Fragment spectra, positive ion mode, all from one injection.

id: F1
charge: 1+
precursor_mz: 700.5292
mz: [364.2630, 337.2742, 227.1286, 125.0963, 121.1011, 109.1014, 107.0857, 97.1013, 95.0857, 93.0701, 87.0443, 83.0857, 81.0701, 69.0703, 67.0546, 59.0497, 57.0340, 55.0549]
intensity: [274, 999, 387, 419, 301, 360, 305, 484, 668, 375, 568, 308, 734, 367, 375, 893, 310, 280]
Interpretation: The ion is C39H75NO7P+. Class: Glycerophospholipids. (p = 1.00). Retention 6.1 min.
Annotated peaks: 337.2742 C21H37O3+ | 227.1286 C12H19O4+ | 109.1014 C8H13+ | 107.0857 C8H11+ | 97.1013 C7H13+ | 95.0857 C7H11+ | 93.0701 C7H9+ | 87.0443 C4H7O2+ | 83.0857 C6H11+ | 81.0701 C6H9+ | 69.0703 C5H9+ | 67.0546 C5H7+ | 59.0497 C3H7O+ | 57.0340 C3H5O+ | 55.0549 C4H7+

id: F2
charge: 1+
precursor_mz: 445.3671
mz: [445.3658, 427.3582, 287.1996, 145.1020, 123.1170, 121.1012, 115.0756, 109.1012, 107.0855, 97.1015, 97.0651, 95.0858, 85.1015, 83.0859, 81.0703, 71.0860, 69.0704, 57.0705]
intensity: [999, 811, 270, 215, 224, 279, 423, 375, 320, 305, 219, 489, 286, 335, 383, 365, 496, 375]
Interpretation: Likely formula C29H48O3 ([M+H]+, ion C29H49O3+). (p = 0.93). Retention 6.2 min.
Annotated peaks: 445.3658 C29H49O3+ (precursor) | 427.3582 C29H47O2+ (H2O lost) | 287.1996 C19H27O2+ (C10H22O lost) | 145.1020 C11H13+ | 123.1170 C9H15+ | 115.0756 C6H11O2+ | 109.1012 C8H13+ | 107.0855 C8H11+ | 97.1015 C7H13+ | 97.0651 C6H9O+ | 95.0858 C7H11+ | 85.1015 C6H13+ | 83.0859 C6H11+ | 81.0703 C6H9+ | 71.0860 C5H11+ | 69.0704 C5H9+ | 57.0705 C4H9+

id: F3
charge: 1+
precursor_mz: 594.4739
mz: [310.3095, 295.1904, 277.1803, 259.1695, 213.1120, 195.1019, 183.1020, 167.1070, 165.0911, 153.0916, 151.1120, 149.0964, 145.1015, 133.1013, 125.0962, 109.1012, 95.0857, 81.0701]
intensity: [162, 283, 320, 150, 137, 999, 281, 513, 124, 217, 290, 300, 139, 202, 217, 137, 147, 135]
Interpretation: Likely formula C35H60O6 ([M+NH4]+, ion C35H64NO6+). (p = 0.94). Retention 6.2 min.
Annotated peaks: 310.3095 C20H40NO+ | 295.1904 C17H27O4+ | 277.1803 C17H25O3+ | 259.1695 C17H23O2+ | 213.1120 C11H17O4+ | 195.1019 C11H15O3+ | 183.1020 C10H15O3+ | 167.1070 C10H15O2+ | 165.0911 C10H13O2+ | 153.0916 C9H13O2+ | 151.1120 C10H15O+ | 149.0964 C10H13O+ | 145.1015 C11H13+ | 109.1012 C8H13+ | 95.0857 C7H11+ | 81.0701 C6H9+

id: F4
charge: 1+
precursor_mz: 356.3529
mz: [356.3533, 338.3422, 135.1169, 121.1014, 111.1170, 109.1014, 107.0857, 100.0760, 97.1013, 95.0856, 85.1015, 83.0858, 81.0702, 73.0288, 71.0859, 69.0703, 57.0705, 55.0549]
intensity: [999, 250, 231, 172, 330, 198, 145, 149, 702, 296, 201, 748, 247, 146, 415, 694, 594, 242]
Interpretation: Likely formula C22H45NO2 ([M+H]+, ion C22H46NO2+). (p = 0.92). Retention 6.2 min.
Annotated peaks: 356.3533 C22H46NO2+ (precursor) | 338.3422 C22H44NO+ (H2O lost) | 135.1169 C10H15+ | 111.1170 C8H15+ | 109.1014 C8H13+ | 107.0857 C8H11+ | 100.0760 C5H10NO+ | 97.1013 C7H13+ | 95.0856 C7H11+ | 85.1015 C6H13+ | 83.0858 C6H11+ | 81.0702 C6H9+ | 73.0288 C3H5O2+ | 71.0859 C5H11+ | 69.0703 C5H9+ | 57.0705 C4H9+ | 55.0549 C4H7+

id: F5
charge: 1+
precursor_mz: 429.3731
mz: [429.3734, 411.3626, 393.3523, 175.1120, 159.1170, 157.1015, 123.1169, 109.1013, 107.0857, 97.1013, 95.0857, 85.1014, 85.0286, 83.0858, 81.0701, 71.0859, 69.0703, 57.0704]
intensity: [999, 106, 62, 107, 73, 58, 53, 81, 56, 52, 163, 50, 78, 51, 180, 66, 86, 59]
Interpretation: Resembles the [M+H-H2O]+ spectrum of cholestan-6-oxo-3,5-diol (LMST01010126) (CC(C)CCCC(C)C1CCC2C3CC(=O)C4(O)CC(O)CCC4(C)C3CCC12C, m/z 401.3414); the precursor differs by +C2H4. That gives C29H49O2+. Treat the relationship as a lead only. Retention 6.3 min.
Annotated peaks: 429.3734 C29H49O2+ (precursor) | 411.3626 C29H47O+ (H2O lost) | 393.3523 C29H45+ (2 H2O lost) | 175.1120 C12H15O+ | 159.1170 C12H15+ | 157.1015 C12H13+ | 123.1169 C9H15+ | 109.1013 C8H13+ | 107.0857 C8H11+ | 97.1013 C7H13+ | 95.0857 C7H11+ | 85.1014 C6H13+ | 83.0858 C6H11+ | 81.0701 C6H9+ | 71.0859 C5H11+ | 69.0703 C5H9+ | 57.0704 C4H9+

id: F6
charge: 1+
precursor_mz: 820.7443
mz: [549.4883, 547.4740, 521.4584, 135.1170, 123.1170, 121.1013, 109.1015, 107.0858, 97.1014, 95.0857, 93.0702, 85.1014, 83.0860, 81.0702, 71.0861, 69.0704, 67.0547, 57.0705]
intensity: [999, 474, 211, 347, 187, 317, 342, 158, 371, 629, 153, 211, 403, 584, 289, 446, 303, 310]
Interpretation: Likely formula C51H94O6 ([M+NH4]+, ion C51H98NO6+). (p = 0.97). Retention 6.4 min.
Annotated peaks: 549.4883 C35H65O4+ | 547.4740 C35H63O4+ | 521.4584 C33H61O4+ | 135.1170 C10H15+ | 123.1170 C9H15+ | 109.1015 C8H13+ | 107.0858 C8H11+ | 97.1014 C7H13+ | 95.0857 C7H11+ | 93.0702 C7H9+ | 85.1014 C6H13+ | 83.0860 C6H11+ | 81.0702 C6H9+ | 71.0861 C5H11+ | 69.0704 C5H9+ | 67.0547 C5H7+ | 57.0705 C4H9+

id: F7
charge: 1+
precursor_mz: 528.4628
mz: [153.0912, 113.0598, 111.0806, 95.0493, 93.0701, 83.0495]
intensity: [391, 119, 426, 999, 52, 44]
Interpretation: Formula only (level 4): ion C31H62NO5+; adduct uncertain. Retention 6.7 min.
Annotated peaks: 153.0912 C9H13O2+ | 113.0598 C6H9O2+ | 111.0806 C7H11O+ | 95.0493 C6H7O+ | 93.0701 C7H9+ | 83.0495 C5H7O+

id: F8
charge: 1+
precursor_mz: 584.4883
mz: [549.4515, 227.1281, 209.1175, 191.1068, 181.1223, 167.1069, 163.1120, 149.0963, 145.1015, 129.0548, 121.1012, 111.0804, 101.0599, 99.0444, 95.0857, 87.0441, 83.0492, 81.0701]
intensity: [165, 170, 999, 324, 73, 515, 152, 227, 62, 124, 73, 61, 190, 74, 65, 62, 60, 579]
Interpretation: Best formula C34H62O6 as [M+NH4]+; not identified further. Retention 6.8 min.
Annotated peaks: 549.4515 C34H61O5+ (H2O + NH3 lost) | 227.1281 C12H19O4+ | 209.1175 C12H17O3+ | 191.1068 C12H15O2+ | 181.1223 C11H17O2+ | 167.1069 C10H15O2+ | 163.1120 C11H15O+ | 149.0963 C10H13O+ | 145.1015 C11H13+ | 129.0548 C6H9O3+ | 111.0804 C7H11O+ | 101.0599 C5H9O2+ | 99.0444 C5H7O2+ | 95.0857 C7H11+ | 87.0441 C4H7O2+ | 83.0492 C5H7O+ | 81.0701 C6H9+

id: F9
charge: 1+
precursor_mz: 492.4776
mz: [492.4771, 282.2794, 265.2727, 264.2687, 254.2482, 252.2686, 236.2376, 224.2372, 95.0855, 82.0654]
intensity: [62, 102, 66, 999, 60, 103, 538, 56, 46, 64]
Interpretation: [M+H-H2O]+ of Cer 32:1;O2, C32H63NO3 (rule-based lipid annotation). Retention 7.0 min.
Annotated peaks: 492.4771 C32H62NO2+ (precursor) | 282.2794 C18H36NO+ | 264.2687 C18H34N+ | 254.2482 C16H32NO+ | 252.2686 C17H34N+ | 236.2376 C16H30N+ | 224.2372 C15H30N+ | 95.0855 C7H11+ | 82.0654 C5H8N+

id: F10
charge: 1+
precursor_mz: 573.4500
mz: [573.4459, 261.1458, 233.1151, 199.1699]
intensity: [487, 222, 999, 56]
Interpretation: Unknown. Retention 7.1 min.

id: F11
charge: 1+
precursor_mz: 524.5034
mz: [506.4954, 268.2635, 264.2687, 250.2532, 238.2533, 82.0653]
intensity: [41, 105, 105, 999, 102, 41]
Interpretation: Likely formula C33H65NO3 ([M+H]+, ion C33H66NO3+). (p = 0.98). Retention 7.3 min.
Annotated peaks: 506.4954 C33H64NO2+ (H2O lost) | 268.2635 C17H34NO+ | 264.2687 C18H34N+ | 250.2532 C17H32N+ | 238.2533 C16H32N+ | 82.0653 C5H8N+

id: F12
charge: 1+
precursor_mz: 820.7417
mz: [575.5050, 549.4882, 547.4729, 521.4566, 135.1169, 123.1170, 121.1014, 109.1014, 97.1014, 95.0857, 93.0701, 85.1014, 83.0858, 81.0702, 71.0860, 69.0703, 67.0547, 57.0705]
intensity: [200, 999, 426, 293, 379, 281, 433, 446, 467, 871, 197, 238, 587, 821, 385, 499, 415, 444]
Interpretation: Lipid: TG 48:2 (C51H94O6, [M+NH4]+). Only the total of carbons and double bonds is known. Retention 7.4 min.
Annotated peaks: 575.5050 C37H67O4+ | 549.4882 C35H65O4+ | 547.4729 C35H63O4+ | 521.4566 C33H61O4+ | 135.1169 C10H15+ | 123.1170 C9H15+ | 109.1014 C8H13+ | 97.1014 C7H13+ | 95.0857 C7H11+ | 93.0701 C7H9+ | 85.1014 C6H13+ | 83.0858 C6H11+ | 81.0702 C6H9+ | 71.0860 C5H11+ | 69.0703 C5H9+ | 67.0547 C5H7+ | 57.0705 C4H9+

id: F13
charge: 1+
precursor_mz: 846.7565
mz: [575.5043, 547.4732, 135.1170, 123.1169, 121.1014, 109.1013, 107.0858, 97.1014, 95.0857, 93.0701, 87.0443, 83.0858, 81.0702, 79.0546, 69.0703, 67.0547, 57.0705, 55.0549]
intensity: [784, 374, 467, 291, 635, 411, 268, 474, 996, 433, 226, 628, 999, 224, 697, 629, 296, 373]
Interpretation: Level 3: TG 50:3 | C53H96O6 | [M+NH4]+. Retention 7.4 min.
Annotated peaks: 575.5043 C37H67O4+ | 547.4732 C35H63O4+ | 135.1170 C10H15+ | 123.1169 C9H15+ | 109.1013 C8H13+ | 107.0858 C8H11+ | 97.1014 C7H13+ | 95.0857 C7H11+ | 93.0701 C7H9+ | 87.0443 C4H7O2+ | 83.0858 C6H11+ | 81.0702 C6H9+ | 79.0546 C6H7+ | 69.0703 C5H9+ | 67.0547 C5H7+ | 57.0705 C4H9+ | 55.0549 C4H7+

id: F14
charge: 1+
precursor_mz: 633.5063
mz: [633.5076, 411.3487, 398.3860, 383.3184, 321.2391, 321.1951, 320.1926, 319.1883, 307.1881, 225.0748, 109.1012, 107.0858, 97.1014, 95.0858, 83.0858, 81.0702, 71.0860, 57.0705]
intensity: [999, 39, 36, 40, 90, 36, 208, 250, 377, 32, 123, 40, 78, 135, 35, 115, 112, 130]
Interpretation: Ion formula probably C37H70NaO6+. Retention 7.4 min.
Annotated peaks: 633.5076 C37H70NaO6+ (precursor) | 411.3487 C25H47O4+ | 383.3184 C23H43O4+ | 321.2391 C18H34NaO3+ | 319.1883 C17H28NaO4+ | 307.1881 C16H28NaO4+ | 109.1012 C8H13+ | 107.0858 C8H11+ | 97.1014 C7H13+ | 95.0858 C7H11+ | 83.0858 C6H11+ | 81.0702 C6H9+ | 71.0860 C5H11+ | 57.0705 C4H9+

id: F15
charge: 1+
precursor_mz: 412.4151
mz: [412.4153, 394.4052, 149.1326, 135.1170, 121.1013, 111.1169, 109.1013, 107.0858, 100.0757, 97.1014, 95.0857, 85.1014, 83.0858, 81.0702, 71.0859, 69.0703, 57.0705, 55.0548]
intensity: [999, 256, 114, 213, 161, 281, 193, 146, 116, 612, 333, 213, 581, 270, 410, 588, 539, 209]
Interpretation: Ion formula probably C26H54NO2+. (p = 0.81). Retention 7.4 min.
Annotated peaks: 412.4153 C26H54NO2+ (precursor) | 394.4052 C26H52NO+ (H2O lost) | 149.1326 C11H17+ | 135.1170 C10H15+ | 111.1169 C8H15+ | 109.1013 C8H13+ | 107.0858 C8H11+ | 100.0757 C5H10NO+ | 97.1014 C7H13+ | 95.0857 C7H11+ | 85.1014 C6H13+ | 83.0858 C6H11+ | 81.0702 C6H9+ | 71.0859 C5H11+ | 69.0703 C5H9+ | 57.0705 C4H9+ | 55.0548 C4H7+

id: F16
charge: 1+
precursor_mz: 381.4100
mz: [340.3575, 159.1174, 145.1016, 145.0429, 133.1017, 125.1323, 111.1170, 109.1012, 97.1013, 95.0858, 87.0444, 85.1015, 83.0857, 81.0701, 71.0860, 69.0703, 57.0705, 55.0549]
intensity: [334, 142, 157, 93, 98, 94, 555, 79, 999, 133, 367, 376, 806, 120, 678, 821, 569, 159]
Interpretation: The ion is C26H53O+. (p = 0.99). Retention 7.4 min.
Annotated peaks: 125.1323 C9H17+ | 111.1170 C8H15+ | 109.1012 C8H13+ | 97.1013 C7H13+ | 95.0858 C7H11+ | 85.1015 C6H13+ | 83.0857 C6H11+ | 81.0701 C6H9+ | 71.0860 C5H11+ | 69.0703 C5H9+ | 57.0705 C4H9+ | 55.0549 C4H7+

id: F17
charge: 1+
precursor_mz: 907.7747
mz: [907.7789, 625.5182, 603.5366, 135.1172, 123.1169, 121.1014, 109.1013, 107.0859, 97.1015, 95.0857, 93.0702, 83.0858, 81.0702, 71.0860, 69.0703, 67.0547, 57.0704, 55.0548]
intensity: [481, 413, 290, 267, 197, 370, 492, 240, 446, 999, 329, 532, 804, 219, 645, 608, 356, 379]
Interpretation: Ion formula probably C57H104NaO6+. Retention 7.4 min.
Annotated peaks: 907.7789 C57H104NaO6+ (precursor) | 135.1172 C10H15+ | 123.1169 C9H15+ | 109.1013 C8H13+ | 107.0859 C8H11+ | 97.1015 C7H13+ | 95.0857 C7H11+ | 93.0702 C7H9+ | 83.0858 C6H11+ | 81.0702 C6H9+ | 71.0860 C5H11+ | 69.0703 C5H9+ | 67.0547 C5H7+ | 57.0704 C4H9+ | 55.0548 C4H7+

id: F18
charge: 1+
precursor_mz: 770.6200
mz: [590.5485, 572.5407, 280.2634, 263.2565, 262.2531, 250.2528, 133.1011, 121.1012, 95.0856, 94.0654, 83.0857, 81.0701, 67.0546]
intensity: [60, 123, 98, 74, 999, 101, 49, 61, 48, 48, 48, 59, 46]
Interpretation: Likely formula C44H83NO9 ([M+H]+, ion C44H84NO9+). (p = 0.98). Retention 7.6 min.
Annotated peaks: 590.5485 C38H72NO3+ (C6H12O6 lost) | 572.5407 C38H70NO2+ (C6H14O7 lost) | 280.2634 C18H34NO+ | 262.2531 C18H32N+ | 250.2528 C17H32N+ | 95.0856 C7H11+ | 94.0654 C6H8N+ | 83.0857 C6H11+ | 81.0701 C6H9+ | 67.0546 C5H7+

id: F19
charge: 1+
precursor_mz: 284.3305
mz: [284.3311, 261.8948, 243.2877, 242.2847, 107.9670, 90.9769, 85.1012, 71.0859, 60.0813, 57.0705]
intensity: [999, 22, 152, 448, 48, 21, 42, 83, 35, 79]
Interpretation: The ion is C19H42N+. Class: Organonitrogen compounds. (p = 1.00). Retention 7.6 min.
Annotated peaks: 284.3311 C19H42N+ (precursor) | 242.2847 C16H36N+ (C3H6 lost) | 85.1012 C6H13+ (C13H29N lost) | 71.0859 C5H11+ | 60.0813 C3H10N+ | 57.0705 C4H9+

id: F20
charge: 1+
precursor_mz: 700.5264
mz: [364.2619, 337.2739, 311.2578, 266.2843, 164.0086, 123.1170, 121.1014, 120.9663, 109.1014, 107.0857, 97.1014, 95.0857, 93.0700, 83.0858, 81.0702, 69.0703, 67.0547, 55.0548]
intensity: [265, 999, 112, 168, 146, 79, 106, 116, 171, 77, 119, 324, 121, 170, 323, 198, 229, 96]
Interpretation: The ion is C39H75NO7P+. (p = 1.00). Retention 7.7 min.
Annotated peaks: 337.2739 C21H37O3+ | 311.2578 C19H35O3+ | 266.2843 C18H36N+ | 123.1170 C9H15+ | 109.1014 C8H13+ | 107.0857 C8H11+ | 97.1014 C7H13+ | 95.0857 C7H11+ | 93.0700 C7H9+ | 83.0858 C6H11+ | 81.0702 C6H9+ | 69.0703 C5H9+ | 67.0547 C5H7+ | 55.0548 C4H7+

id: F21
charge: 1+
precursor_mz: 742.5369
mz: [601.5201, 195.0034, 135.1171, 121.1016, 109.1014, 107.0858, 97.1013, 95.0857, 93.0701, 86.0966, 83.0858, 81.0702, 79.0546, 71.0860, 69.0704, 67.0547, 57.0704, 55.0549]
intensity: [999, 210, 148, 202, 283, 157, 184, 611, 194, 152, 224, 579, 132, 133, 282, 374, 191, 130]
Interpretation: The ion is C41H77NO8P+. Class: Glycerophospholipids. (p = 1.00). Retention 7.7 min.
Annotated peaks: 601.5201 C39H69O4+ (C2H8NO4P lost) | 135.1171 C10H15+ | 109.1014 C8H13+ | 107.0858 C8H11+ | 97.1013 C7H13+ | 95.0857 C7H11+ | 93.0701 C7H9+ | 86.0966 C5H12N+ | 83.0858 C6H11+ | 81.0702 C6H9+ | 79.0546 C6H7+ | 71.0860 C5H11+ | 69.0704 C5H9+ | 67.0547 C5H7+ | 57.0704 C4H9+ | 55.0549 C4H7+

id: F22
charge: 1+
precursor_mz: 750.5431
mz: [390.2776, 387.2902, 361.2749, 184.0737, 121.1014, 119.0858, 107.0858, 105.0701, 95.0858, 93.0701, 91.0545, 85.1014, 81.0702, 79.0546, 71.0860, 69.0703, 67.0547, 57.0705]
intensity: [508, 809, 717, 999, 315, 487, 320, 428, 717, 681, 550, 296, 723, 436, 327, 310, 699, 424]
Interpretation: The ion is C43H77NO7P+. (p = 0.96). Retention 7.7 min.
Annotated peaks: 387.2902 C25H39O3+ | 361.2749 C23H37O3+ | 184.0737 C5H15NO4P+ | 119.0858 C9H11+ | 107.0858 C8H11+ | 105.0701 C8H9+ | 95.0858 C7H11+ | 93.0701 C7H9+ | 91.0545 C7H7+ | 85.1014 C6H13+ | 81.0702 C6H9+ | 79.0546 C6H7+ | 71.0860 C5H11+ | 69.0703 C5H9+ | 67.0547 C5H7+ | 57.0705 C4H9+

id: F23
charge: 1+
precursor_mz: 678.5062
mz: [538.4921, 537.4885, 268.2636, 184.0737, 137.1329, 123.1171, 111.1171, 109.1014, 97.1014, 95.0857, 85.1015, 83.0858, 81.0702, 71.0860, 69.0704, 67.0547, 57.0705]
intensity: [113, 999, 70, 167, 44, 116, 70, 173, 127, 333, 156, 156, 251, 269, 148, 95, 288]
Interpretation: The ion is C36H73NO8P+. (p = 1.00). Retention 7.7 min.
Annotated peaks: 537.4885 C34H65O4+ (C2H8NO4P lost) | 268.2636 C17H34NO+ | 184.0737 C5H15NO4P+ | 137.1329 C10H17+ | 123.1171 C9H15+ | 111.1171 C8H15+ | 109.1014 C8H13+ | 97.1014 C7H13+ | 95.0857 C7H11+ | 85.1015 C6H13+ | 83.0858 C6H11+ | 81.0702 C6H9+ | 71.0860 C5H11+ | 69.0704 C5H9+ | 67.0547 C5H7+ | 57.0705 C4H9+

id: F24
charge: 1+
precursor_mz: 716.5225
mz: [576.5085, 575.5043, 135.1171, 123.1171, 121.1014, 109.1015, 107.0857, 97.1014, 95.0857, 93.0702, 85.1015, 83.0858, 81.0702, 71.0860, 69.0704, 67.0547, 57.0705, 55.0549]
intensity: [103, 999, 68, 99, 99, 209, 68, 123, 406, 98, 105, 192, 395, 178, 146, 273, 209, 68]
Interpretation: The ion is C39H75NO8P+. Class: Glycerophospholipids. (p = 1.00). Retention 7.7 min.
Annotated peaks: 575.5043 C37H67O4+ (C2H8NO4P lost) | 135.1171 C10H15+ | 123.1171 C9H15+ | 109.1015 C8H13+ | 107.0857 C8H11+ | 97.1014 C7H13+ | 95.0857 C7H11+ | 93.0702 C7H9+ | 85.1015 C6H13+ | 83.0858 C6H11+ | 81.0702 C6H9+ | 71.0860 C5H11+ | 69.0704 C5H9+ | 67.0547 C5H7+ | 57.0705 C4H9+ | 55.0549 C4H7+

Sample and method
Sample origin: Homo sapiens
MS platform: Q Exactive
Study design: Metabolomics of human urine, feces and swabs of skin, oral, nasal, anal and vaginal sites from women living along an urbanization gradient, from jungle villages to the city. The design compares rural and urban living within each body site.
Extract: ethanol-water (9:1)
Clinical group: healthy
Material: vagina
Method: C18 positive ESI, Q Exactive
Study: Amerindians UrbanizationGradient
Repository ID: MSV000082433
